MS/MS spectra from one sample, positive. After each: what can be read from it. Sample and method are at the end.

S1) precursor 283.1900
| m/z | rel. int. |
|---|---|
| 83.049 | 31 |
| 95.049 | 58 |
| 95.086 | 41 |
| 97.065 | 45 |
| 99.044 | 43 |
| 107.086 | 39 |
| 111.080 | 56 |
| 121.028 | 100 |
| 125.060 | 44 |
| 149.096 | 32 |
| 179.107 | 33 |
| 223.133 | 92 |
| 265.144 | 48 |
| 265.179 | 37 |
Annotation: Ion C16H27O4+, likely [M+H]+ of C16H26O4; structure open. (p = 0.91). RT = 3.3 min.
Peak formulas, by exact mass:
  265.179 = C16H25O3+ loss of H2O
  223.133 = C13H19O3+ loss of C3H8O
  179.107 = C11H15O2+
  149.096 = C10H13O+
  125.060 = C7H9O2+
  121.028 = C7H5O2+
  111.080 = C7H11O+
  107.086 = C8H11+
  99.044 = C5H7O2+
  97.065 = C6H9O+
  95.086 = C7H11+
  95.049 = C6H7O+
  83.049 = C5H7O+

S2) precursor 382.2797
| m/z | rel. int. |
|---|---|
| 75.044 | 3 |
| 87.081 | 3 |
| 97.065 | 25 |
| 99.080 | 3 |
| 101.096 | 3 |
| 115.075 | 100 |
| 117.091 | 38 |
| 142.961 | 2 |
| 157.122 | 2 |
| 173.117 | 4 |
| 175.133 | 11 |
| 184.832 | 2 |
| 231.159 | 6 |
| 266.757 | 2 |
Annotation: Ion C18H40NO7+, likely [M+NH4]+ of C18H36O7; structure open. Class: Organooxygen compounds. (p = 0.99). RT = 3.7 min.
Peak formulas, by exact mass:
  175.133 = C9H19O3+
  173.117 = C9H17O3+
  117.091 = C6H13O2+
  115.075 = C6H11O2+
  97.065 = C6H9O+
Chance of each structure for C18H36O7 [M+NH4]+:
  CC(O)COC(C)COC(C)COC(C)COC(C)COCC1CO1 (in silico): 0.07
  CC(O)COC(C)COCC(C)OCC(C)OCC1COC(C)(C)O1: 0.04
  CC(=O)COCC(C)OCC(C)OCC(C)OCC(C)OCC(C)O (in silico): 0.03
  other: 0.86

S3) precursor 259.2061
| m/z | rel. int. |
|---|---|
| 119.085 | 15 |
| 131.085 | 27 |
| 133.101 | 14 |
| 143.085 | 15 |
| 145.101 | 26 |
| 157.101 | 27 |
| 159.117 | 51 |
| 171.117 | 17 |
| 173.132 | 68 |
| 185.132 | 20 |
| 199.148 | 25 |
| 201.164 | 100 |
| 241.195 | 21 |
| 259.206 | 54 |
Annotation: Composition C18H27O+; not identified further. (p = 1.00). RT = 3.3 min.
Peak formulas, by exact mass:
  259.206 = C18H27O+ (precursor)
  241.195 = C18H25+ loss of H2O
  201.164 = C15H21+ loss of C3H6O
  199.148 = C15H19+ loss of C3H8O
  185.132 = C14H17+ loss of C4H10O
  173.132 = C13H17+ loss of C5H10O
  171.117 = C13H15+ loss of C5H12O
  159.117 = C12H15+
  157.101 = C12H13+
  145.101 = C11H13+
  143.085 = C11H11+
  133.101 = C10H13+
  131.085 = C10H11+
  119.085 = C9H11+

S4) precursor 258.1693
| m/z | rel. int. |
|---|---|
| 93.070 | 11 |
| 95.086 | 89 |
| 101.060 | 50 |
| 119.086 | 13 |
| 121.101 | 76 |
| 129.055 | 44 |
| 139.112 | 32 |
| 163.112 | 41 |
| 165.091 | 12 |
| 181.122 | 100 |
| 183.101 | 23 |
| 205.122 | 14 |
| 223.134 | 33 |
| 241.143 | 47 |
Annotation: Ion C13H24NO4+, likely [M+NH4]+ of C13H20O4; structure open. (p = 0.99). RT = 3.3 min.
Peak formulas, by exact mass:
  241.143 = C13H21O4+ loss of NH3
  223.134 = C13H19O3+ loss of H2O + NH3
  205.122 = C13H17O2+ loss of 2 H2O + NH3
  183.101 = C10H15O3+ loss of C3H9NO
  181.122 = C11H17O2+ loss of C2H7NO2
  165.091 = C10H13O2+ loss of C3H11NO2
  163.112 = C11H15O+ loss of C2H9NO3
  139.112 = C9H15O+
  129.055 = C6H9O3+
  119.086 = C9H11+
  101.060 = C5H9O2+
  95.086 = C7H11+
  93.070 = C7H9+

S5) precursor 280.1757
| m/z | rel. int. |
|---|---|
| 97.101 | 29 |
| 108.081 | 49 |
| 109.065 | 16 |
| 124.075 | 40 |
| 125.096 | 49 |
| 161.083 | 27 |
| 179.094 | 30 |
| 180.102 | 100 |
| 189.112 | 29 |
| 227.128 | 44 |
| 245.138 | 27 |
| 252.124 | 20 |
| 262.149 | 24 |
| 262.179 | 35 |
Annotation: Composition C12H26NO6+; not identified further. (p = 0.99). RT = 3.0 min.
Peak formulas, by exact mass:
  245.138 = C12H21O5+ loss of H2O + NH3
  227.128 = C12H19O4+ loss of 2 H2O + NH3
  189.112 = C9H17O4+ loss of C3H9NO2
  180.102 = C10H14NO2+
  179.094 = C10H13NO2+•
  161.083 = C10H11NO+•
  109.065 = C7H9O+
  97.101 = C7H13+

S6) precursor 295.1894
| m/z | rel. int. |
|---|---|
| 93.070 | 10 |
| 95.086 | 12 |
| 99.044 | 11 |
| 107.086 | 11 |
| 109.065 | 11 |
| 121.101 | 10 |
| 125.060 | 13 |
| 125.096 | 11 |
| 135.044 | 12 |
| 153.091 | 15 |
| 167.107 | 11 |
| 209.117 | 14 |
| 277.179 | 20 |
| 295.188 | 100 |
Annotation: Unassigned. RT = 3.5 min

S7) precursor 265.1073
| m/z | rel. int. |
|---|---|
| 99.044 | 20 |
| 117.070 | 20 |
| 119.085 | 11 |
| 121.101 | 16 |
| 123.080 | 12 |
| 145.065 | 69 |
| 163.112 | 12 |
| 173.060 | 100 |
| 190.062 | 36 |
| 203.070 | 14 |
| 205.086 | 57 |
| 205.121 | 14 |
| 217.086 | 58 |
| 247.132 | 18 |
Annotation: Composition C14H17O5+; not identified further. (p = 1.00). RT = 3.6 min.
Peak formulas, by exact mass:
  217.086 = C13H13O3+ loss of CH4O2
  205.086 = C12H13O3+ loss of C2H4O2
  203.070 = C12H11O3+ loss of C2H6O2
  190.062 = C11H10O3+•
  173.060 = C11H9O2+ loss of C3H8O3
  163.112 = C11H15O+
  145.065 = C10H9O+
  119.085 = C9H11+
  117.070 = C9H9+
  99.044 = C5H7O2+
Chance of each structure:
  COc1cc(C2OCC3C(O)OCC23)cc(OC)c1O as [M+H-H2O]+: 0.49
  COC(=O)C=CC=Cc1cc(OC)c(O)c(OC)c1 as [M+H]+: 0.06
  other: 0.45

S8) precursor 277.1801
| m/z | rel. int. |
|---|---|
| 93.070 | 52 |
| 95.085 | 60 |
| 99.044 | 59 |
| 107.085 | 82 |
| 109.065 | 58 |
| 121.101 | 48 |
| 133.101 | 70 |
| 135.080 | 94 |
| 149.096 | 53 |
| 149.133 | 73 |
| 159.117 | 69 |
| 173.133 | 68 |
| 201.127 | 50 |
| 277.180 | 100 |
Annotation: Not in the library, but it fragments like 7alpha-Hydroxydehydrocostus lactone (C=C1CCC2(O)C(=C)C(=O)OC2C2C(=C)CCC12) offset by +30.0470 = +C2H6. Formula C17H24O3, [M+H]+. The scaffold is a hypothesis. RT = 3.2 min.
Peak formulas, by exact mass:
  277.180 = C17H25O3+ (precursor)
  201.127 = C14H17O+ loss of C3H8O2
  173.133 = C13H17+
  159.117 = C12H15+
  149.133 = C11H17+
  149.096 = C10H13O+
  133.101 = C10H13+
  109.065 = C7H9O+
  107.085 = C8H11+
  99.044 = C5H7O2+
  95.085 = C7H11+
  93.070 = C7H9+

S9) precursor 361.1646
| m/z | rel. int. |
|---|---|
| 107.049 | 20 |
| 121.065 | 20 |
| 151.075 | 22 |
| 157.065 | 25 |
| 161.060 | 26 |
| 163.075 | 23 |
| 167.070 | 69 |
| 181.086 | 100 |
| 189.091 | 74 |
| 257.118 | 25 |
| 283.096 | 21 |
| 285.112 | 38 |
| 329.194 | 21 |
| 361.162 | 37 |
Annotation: Composition C20H25O6+; not identified further. (p = 1.00). RT = 3.4 min.
Peak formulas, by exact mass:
  361.162 = C20H25O6+ (precursor)
  285.112 = C17H17O4+ loss of C3H8O2
  283.096 = C17H15O4+ loss of C3H10O2
  257.118 = C16H17O3+
  189.091 = C12H13O2+
  181.086 = C10H13O3+
  167.070 = C9H11O3+
  163.075 = C10H11O2+
  161.060 = C10H9O2+
  157.065 = C11H9O+
  151.075 = C9H11O2+
  121.065 = C8H9O+
  107.049 = C7H7O+

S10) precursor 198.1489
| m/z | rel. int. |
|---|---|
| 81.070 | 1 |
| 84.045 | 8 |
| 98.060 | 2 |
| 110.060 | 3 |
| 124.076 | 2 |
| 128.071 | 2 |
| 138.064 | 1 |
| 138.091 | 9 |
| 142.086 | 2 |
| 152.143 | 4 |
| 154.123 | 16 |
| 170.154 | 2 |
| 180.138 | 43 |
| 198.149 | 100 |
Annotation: Composition C11H20NO2+; not identified further. (p = 1.00). RT = 3.3 min.
Peak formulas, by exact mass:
  198.149 = C11H20NO2+ (precursor)
  180.138 = C11H18NO+ loss of H2O
  170.154 = C10H20NO+ loss of CO
  154.123 = C9H16NO+ loss of C2H4O
  152.143 = C10H18N+ loss of CH2O2
  138.091 = C8H12NO+ loss of C3H8O
  128.071 = C6H10NO2+ loss of C5H10
  124.076 = C7H10NO+ loss of C4H10O
  110.060 = C6H8NO+ loss of C5H12O
  98.060 = C5H8NO+
  84.045 = C4H6NO+
Chance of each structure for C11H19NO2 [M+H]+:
  CCCC1CC(O)CC2CCC(=O)N12: 0.08
  N-[(2E)-4-oxo-non-2-enylidene]-ethanolamine, CCCCCC(=O)C=CC=NCCO: 0.03
  other: 0.89

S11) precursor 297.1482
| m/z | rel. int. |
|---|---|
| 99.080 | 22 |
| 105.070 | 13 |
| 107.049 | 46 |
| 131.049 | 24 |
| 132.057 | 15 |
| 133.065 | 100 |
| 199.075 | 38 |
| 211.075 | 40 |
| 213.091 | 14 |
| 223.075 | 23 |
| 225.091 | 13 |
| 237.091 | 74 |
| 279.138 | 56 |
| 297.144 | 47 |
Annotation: Composition C19H21O3+; not identified further. (p = 0.98). RT = 3.3 min.
Peak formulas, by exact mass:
  279.138 = C19H19O2+ loss of H2O
  237.091 = C16H13O2+ loss of C3H8O
  225.091 = C15H13O2+ loss of C4H8O
  223.075 = C15H11O2+ loss of C4H10O
  213.091 = C14H13O2+ loss of C5H8O
  211.075 = C14H11O2+ loss of C5H10O
  199.075 = C13H11O2+ loss of C6H10O
  133.065 = C9H9O+
  132.057 = C9H8O+•
  131.049 = C9H7O+
  107.049 = C7H7O+
  105.070 = C8H9+
  99.080 = C6H11O+

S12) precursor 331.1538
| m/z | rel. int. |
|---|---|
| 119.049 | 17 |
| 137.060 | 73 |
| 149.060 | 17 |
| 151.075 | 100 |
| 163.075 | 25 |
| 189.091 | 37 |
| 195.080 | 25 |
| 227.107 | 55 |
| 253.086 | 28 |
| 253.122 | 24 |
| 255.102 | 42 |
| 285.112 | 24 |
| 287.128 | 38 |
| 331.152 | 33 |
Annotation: Composition C19H23O5+; not identified further. (p = 1.00). RT = 3.4 min.
Peak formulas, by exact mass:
  331.152 = C19H23O5+ (precursor)
  287.128 = C17H19O4+ loss of C2H4O
  285.112 = C17H17O4+ loss of C2H6O
  255.102 = C16H15O3+ loss of C3H8O2
  253.122 = C17H17O2+ loss of C2H6O3
  253.086 = C16H13O3+ loss of C3H10O2
  227.107 = C15H15O2+
  195.080 = C14H11O+
  189.091 = C12H13O2+
  163.075 = C10H11O2+
  151.075 = C9H11O2+
  149.060 = C9H9O2+
  137.060 = C8H9O2+
  119.049 = C8H7O+

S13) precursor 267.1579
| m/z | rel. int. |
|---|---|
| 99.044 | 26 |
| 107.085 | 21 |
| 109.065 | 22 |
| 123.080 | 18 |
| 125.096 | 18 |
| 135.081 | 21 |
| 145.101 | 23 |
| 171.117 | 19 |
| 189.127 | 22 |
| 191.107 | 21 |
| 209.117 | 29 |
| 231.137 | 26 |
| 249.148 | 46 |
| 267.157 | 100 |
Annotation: No annotation. RT = 3.3 min

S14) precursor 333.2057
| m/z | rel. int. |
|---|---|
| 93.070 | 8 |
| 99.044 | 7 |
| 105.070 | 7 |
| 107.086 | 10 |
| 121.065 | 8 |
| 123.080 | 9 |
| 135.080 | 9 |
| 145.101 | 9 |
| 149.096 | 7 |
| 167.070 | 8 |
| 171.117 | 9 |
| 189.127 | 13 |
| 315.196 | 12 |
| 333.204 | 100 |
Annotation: Composition C20H29O4+; not identified further. (p = 1.00). RT = 4.0 min.
Peak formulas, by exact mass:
  333.204 = C20H29O4+ (precursor)
  315.196 = C20H27O3+ loss of H2O
  189.127 = C13H17O+
  171.117 = C13H15+
  167.070 = C9H11O3+
  149.096 = C10H13O+
  145.101 = C11H13+
  121.065 = C8H9O+
  107.086 = C8H11+
  105.070 = C8H9+
  99.044 = C5H7O2+
  93.070 = C7H9+

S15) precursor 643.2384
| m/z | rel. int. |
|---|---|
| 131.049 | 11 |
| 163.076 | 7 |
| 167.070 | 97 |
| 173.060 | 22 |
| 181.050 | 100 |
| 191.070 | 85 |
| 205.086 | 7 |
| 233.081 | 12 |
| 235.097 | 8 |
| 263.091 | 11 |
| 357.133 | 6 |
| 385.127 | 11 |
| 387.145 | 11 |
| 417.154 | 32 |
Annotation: Ion C33H39O13+, likely [M+H]+ of C33H38O13; structure open. Class: Furanoid lignans. (p = 0.87). RT = 4.0 min.
Peak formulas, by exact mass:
  417.154 = C22H25O8+
  387.145 = C21H23O7+
  385.127 = C21H21O7+
  357.133 = C20H21O6+
  263.091 = C14H15O5+
  235.097 = C13H15O4+
  233.081 = C13H13O4+
  205.086 = C12H13O3+
  191.070 = C11H11O3+
  181.050 = C9H9O4+
  173.060 = C11H9O2+
  167.070 = C9H11O3+
  163.076 = C10H11O2+
  131.049 = C9H7O+

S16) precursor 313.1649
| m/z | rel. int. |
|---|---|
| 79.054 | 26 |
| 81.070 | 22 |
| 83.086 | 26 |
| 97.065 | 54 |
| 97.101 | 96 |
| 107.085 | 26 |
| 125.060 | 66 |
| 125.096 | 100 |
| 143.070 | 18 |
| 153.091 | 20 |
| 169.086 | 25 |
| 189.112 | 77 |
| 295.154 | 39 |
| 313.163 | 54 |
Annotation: Composition C16H25O6+; not identified further. (p = 0.98). RT = 3.6 min.
Peak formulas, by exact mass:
  313.163 = C16H25O6+ (precursor)
  295.154 = C16H23O5+ loss of H2O
  189.112 = C9H17O4+
  169.086 = C9H13O3+
  153.091 = C9H13O2+
  143.070 = C7H11O3+
  125.060 = C7H9O2+
  107.085 = C8H11+
  97.101 = C7H13+
  97.065 = C6H9O+
  83.086 = C6H11+
  81.070 = C6H9+
  79.054 = C6H7+

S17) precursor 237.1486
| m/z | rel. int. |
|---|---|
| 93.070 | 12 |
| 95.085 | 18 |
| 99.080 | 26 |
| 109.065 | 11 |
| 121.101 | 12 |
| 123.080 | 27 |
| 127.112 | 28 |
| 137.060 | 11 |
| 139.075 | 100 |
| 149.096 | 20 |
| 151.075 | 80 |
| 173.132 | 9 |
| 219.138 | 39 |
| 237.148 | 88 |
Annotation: Composition C14H21O3+; not identified further. (p = 1.00). RT = 3.5 min.
Peak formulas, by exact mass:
  237.148 = C14H21O3+ (precursor)
  219.138 = C14H19O2+ loss of H2O
  173.132 = C13H17+ loss of CH2O2 + H2O
  151.075 = C9H11O2+ loss of C5H10O
  149.096 = C10H13O+ loss of C4H8O2
  139.075 = C8H11O2+ loss of C6H10O
  137.060 = C8H9O2+
  127.112 = C8H15O+
  109.065 = C7H9O+
  99.080 = C6H11O+
  95.085 = C7H11+
  93.070 = C7H9+

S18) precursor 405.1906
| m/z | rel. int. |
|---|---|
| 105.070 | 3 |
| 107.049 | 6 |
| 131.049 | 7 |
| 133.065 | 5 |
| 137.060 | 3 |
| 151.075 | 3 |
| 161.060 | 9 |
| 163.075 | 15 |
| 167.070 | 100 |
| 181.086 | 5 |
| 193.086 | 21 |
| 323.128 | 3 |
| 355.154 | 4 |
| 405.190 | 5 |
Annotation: Composition C22H29O7+; not identified further. (p = 1.00). RT = 3.1 min.
Peak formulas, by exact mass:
  405.190 = C22H29O7+ (precursor)
  193.086 = C11H13O3+
  181.086 = C10H13O3+
  167.070 = C9H11O3+
  163.075 = C10H11O2+
  161.060 = C10H9O2+
  133.065 = C9H9O+
  131.049 = C9H7O+
  107.049 = C7H7O+

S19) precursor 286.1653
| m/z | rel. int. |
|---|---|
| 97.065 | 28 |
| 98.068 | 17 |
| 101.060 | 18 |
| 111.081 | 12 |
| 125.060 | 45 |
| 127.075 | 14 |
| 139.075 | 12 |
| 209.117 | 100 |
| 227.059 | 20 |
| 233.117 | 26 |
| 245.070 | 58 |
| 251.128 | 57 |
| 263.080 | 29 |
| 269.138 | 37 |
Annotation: Ion C14H24NO5+, likely [M+NH4]+ of C14H20O5; structure open. (p = 0.95). RT = 3.1 min.
Peak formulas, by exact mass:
  269.138 = C14H21O5+ loss of NH3
  251.128 = C14H19O4+ loss of H2O + NH3
  233.117 = C14H17O3+ loss of 2 H2O + NH3
  209.117 = C12H17O3+ loss of C2H7NO2
  139.075 = C8H11O2+
  127.075 = C7H11O2+
  125.060 = C7H9O2+
  111.081 = C7H11O+
  101.060 = C5H9O2+
  97.065 = C6H9O+
Chance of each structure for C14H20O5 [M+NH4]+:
  CC1(C2CCC(C3(C)CCC(=O)O3)O2)CCC(=O)O1: 0.24
  other: 0.76

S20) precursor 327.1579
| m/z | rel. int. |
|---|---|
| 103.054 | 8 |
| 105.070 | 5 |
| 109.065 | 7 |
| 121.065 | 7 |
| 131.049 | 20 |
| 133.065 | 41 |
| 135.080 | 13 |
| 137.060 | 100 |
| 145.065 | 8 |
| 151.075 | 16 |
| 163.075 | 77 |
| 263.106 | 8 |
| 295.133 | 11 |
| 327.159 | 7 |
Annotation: Composition C20H23O4+; not identified further. (p = 1.00). RT = 3.0 min.
Peak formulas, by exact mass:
  327.159 = C20H23O4+ (precursor)
  295.133 = C19H19O3+ loss of CH4O
  263.106 = C18H15O2+ loss of C2H8O2
  163.075 = C10H11O2+
  151.075 = C9H11O2+
  145.065 = C10H9O+
  137.060 = C8H9O2+
  133.065 = C9H9O+
  131.049 = C9H7O+
  121.065 = C8H9O+
  109.065 = C7H9O+
  105.070 = C8H9+
  103.054 = C8H7+

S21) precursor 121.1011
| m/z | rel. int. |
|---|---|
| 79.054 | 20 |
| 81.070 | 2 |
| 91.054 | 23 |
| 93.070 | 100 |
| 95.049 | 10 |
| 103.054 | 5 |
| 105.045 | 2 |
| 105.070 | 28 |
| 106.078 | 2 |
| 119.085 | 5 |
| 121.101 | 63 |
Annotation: Composition C9H13+; not identified further. (p = 1.00). RT = 3.0 min.
Peak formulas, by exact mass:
  105.070 = C8H9+ loss of CH4
  93.070 = C7H9+ loss of C2H4
  91.054 = C7H7+ loss of C2H6
  79.054 = C6H7+ loss of C3H6

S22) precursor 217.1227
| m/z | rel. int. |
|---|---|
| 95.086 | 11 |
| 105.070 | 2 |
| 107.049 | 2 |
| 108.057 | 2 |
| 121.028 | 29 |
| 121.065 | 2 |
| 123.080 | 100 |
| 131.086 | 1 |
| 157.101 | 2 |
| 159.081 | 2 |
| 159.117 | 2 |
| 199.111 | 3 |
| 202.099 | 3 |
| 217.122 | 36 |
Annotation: Composition C14H17O2+; not identified further. (p = 1.00). RT = 3.7 min.
Peak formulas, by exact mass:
  217.122 = C14H17O2+ (precursor)
  121.028 = C7H5O2+ loss of C7H12
  95.086 = C7H11+

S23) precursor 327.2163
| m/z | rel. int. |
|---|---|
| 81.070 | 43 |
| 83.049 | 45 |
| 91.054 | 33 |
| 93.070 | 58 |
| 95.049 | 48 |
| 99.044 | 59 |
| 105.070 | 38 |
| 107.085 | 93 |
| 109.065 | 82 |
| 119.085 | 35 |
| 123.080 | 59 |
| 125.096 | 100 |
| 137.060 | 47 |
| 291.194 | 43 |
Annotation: Ion C18H31O5+, likely [M+H]+ of C18H30O5; structure open. (p = 0.94). RT = 3.3 min.
Peak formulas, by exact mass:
  137.060 = C8H9O2+
  119.085 = C9H11+
  109.065 = C7H9O+
  107.085 = C8H11+
  105.070 = C8H9+
  99.044 = C5H7O2+
  95.049 = C6H7O+
  93.070 = C7H9+
  91.054 = C7H7+
  83.049 = C5H7O+
  81.070 = C6H9+

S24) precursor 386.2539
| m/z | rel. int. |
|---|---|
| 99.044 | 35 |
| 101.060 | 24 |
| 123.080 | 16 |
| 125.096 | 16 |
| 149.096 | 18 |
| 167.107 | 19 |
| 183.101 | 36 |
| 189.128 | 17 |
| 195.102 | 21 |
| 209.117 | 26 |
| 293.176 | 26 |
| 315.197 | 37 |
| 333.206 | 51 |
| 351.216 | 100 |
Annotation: Ion C20H36NO6+, likely [M+NH4]+ of C20H32O6; structure open. (p = 0.96). RT = 4.0 min.
Peak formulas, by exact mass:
  351.216 = C20H31O5+ loss of H2O + NH3
  333.206 = C20H29O4+ loss of 2 H2O + NH3
  315.197 = C20H27O3+ loss of H9NO3
  293.176 = C17H25O4+ loss of C3H11NO2
  209.117 = C12H17O3+
  195.102 = C11H15O3+
  189.128 = C13H17O+
  183.101 = C10H15O3+
  167.107 = C10H15O2+
  149.096 = C10H13O+
  101.060 = C5H9O2+
  99.044 = C5H7O2+

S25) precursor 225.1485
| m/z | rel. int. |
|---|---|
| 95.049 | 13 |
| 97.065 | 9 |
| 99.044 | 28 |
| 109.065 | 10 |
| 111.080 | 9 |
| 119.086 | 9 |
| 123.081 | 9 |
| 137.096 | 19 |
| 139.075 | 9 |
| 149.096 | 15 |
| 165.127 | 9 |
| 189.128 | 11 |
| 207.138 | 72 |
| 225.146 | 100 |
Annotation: No confident match or formula. RT = 3.2 min

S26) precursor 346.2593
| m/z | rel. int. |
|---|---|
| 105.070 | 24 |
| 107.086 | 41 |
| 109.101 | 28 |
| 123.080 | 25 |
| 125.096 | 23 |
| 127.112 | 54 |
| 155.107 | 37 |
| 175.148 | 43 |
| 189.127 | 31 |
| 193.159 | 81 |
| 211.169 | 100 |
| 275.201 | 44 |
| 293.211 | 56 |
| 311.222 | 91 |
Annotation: Ion C18H36NO5+, likely [M+NH4]+ of C18H32O5; structure open. (p = 0.91). RT = 3.8 min.
Peak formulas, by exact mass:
  311.222 = C18H31O4+ loss of H2O + NH3
  293.211 = C18H29O3+ loss of 2 H2O + NH3
  275.201 = C18H27O2+ loss of H9NO3
  211.169 = C13H23O2+
  189.127 = C13H17O+
  175.148 = C13H19+
  155.107 = C9H15O2+
  127.112 = C8H15O+
  109.101 = C8H13+
  107.086 = C8H11+
  105.070 = C8H9+

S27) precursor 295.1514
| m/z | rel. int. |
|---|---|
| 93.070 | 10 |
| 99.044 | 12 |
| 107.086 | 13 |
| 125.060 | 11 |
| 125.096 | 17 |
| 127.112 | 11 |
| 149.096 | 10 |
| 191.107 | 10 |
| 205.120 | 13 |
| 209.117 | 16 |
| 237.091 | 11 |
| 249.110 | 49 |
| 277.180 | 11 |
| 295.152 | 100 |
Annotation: Composition C14H24NaO5+; not identified further. This ion alone may not settle the call. (p = 0.97). RT = 3.7 min.
Peak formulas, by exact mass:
  295.152 = C14H24NaO5+ (precursor)
  249.110 = C12H18NaO4+ loss of C2H6O
  209.117 = C12H17O3+ loss of C2H7NaO2
  205.120 = C11H18NaO2+ loss of C3H6O3
  191.107 = C12H15O2+
  149.096 = C10H13O+
  127.112 = C8H15O+
  125.060 = C7H9O2+
  107.086 = C8H11+
  99.044 = C5H7O2+
  93.070 = C7H9+

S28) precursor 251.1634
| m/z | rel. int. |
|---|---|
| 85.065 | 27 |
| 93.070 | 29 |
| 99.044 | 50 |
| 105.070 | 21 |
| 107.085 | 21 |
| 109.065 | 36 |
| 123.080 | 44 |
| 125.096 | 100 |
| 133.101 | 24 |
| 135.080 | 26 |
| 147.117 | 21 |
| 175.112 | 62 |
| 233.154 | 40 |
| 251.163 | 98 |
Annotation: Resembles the [M+H-2H2O]+ spectrum of Dihydroartemisinin (CC1CCC2C(C)C(O)OC3OC4(C)CCC1C32OO4, m/z 249.1485); the precursor differs by +H2. Ion formula C15H23O3+. The formula is firmer than the structure. RT = 3.9 min.
Peak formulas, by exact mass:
  251.163 = C15H23O3+ (precursor)
  233.154 = C15H21O2+ loss of H2O
  175.112 = C12H15O+ loss of C3H8O2
  147.117 = C11H15+
  133.101 = C10H13+
  109.065 = C7H9O+
  107.085 = C8H11+
  105.070 = C8H9+
  93.070 = C7H9+
  85.065 = C5H9O+

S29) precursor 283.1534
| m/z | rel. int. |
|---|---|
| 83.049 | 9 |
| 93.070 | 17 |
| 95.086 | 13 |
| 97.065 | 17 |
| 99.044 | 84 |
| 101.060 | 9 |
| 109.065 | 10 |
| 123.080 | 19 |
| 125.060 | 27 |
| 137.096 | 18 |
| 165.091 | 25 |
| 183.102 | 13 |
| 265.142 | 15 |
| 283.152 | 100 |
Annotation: Unknown. RT = 3.2 min

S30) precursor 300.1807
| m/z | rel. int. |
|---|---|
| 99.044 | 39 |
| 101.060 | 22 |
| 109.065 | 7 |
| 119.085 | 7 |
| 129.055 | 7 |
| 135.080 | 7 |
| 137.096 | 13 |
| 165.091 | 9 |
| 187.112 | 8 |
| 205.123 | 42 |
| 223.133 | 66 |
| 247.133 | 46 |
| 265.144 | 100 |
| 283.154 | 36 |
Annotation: Ion C15H26NO5+, likely [M+NH4]+ of C15H22O5; structure open. (p = 0.99). RT = 3.4 min.
Peak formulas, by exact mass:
  283.154 = C15H23O5+ loss of NH3
  265.144 = C15H21O4+ loss of H2O + NH3
  247.133 = C15H19O3+ loss of 2 H2O + NH3
  223.133 = C13H19O3+ loss of C2H7NO2
  205.123 = C13H17O2+ loss of C2H9NO3
  187.112 = C13H15O+
  165.091 = C10H13O2+
  137.096 = C9H13O+
  129.055 = C6H9O3+
  119.085 = C9H11+
  109.065 = C7H9O+
  101.060 = C5H9O2+
  99.044 = C5H7O2+
Chance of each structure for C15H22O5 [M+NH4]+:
  2,5,8,11,14-Pentadecanepentone, CC(=O)CCC(=O)CCC(=O)CCC(=O)CCC(C)=O: 0.13
  other: 0.87

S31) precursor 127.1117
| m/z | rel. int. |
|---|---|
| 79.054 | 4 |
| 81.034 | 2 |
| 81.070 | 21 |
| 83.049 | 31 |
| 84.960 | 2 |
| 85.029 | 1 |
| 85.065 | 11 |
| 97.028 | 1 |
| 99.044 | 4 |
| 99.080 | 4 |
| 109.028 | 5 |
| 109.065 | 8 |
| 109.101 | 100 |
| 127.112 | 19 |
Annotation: Composition C8H15O+; not identified further. (p = 1.00). RT = 3.0 min.
Peak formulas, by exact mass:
  127.112 = C8H15O+ (precursor)
  109.101 = C8H13+ loss of H2O
  85.065 = C5H9O+ loss of C3H6
  83.049 = C5H7O+ loss of C3H8
  81.070 = C6H9+ loss of C2H6O
  79.054 = C6H7+ loss of C2H8O

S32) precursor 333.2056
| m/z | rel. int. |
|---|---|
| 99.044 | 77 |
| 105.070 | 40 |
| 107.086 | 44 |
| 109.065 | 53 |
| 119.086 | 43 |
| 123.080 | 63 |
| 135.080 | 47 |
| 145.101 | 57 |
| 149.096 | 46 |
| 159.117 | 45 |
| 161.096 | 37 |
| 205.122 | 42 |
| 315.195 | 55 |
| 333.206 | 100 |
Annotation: Composition C20H29O4+; not identified further. (p = 1.00). RT = 3.7 min.
Peak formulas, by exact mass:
  333.206 = C20H29O4+ (precursor)
  315.195 = C20H27O3+ loss of H2O
  205.122 = C13H17O2+
  161.096 = C11H13O+
  159.117 = C12H15+
  149.096 = C10H13O+
  145.101 = C11H13+
  119.086 = C9H11+
  109.065 = C7H9O+
  107.086 = C8H11+
  105.070 = C8H9+
  99.044 = C5H7O2+

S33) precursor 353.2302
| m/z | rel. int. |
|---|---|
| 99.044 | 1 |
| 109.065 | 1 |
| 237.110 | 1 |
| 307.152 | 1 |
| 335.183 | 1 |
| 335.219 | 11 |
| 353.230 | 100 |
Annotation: Ion C18H34NaO5+, likely [M+Na]+ of C18H34O5; structure open. (p = 0.98). RT = 3.2 min.
Peak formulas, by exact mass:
  353.230 = C18H34NaO5+ (precursor)
  335.219 = C18H32NaO4+ loss of H2O
  237.110 = C11H18NaO4+
  109.065 = C7H9O+
  99.044 = C5H7O2+

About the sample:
Species named by the depositors: Homo sapiens
MS platform: Q Exactive
Preparation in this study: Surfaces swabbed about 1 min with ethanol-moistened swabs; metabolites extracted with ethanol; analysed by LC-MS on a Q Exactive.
Material: surface swab
Extract: ethanol
Setting: house
Study: Homechem LCMS data
Tags: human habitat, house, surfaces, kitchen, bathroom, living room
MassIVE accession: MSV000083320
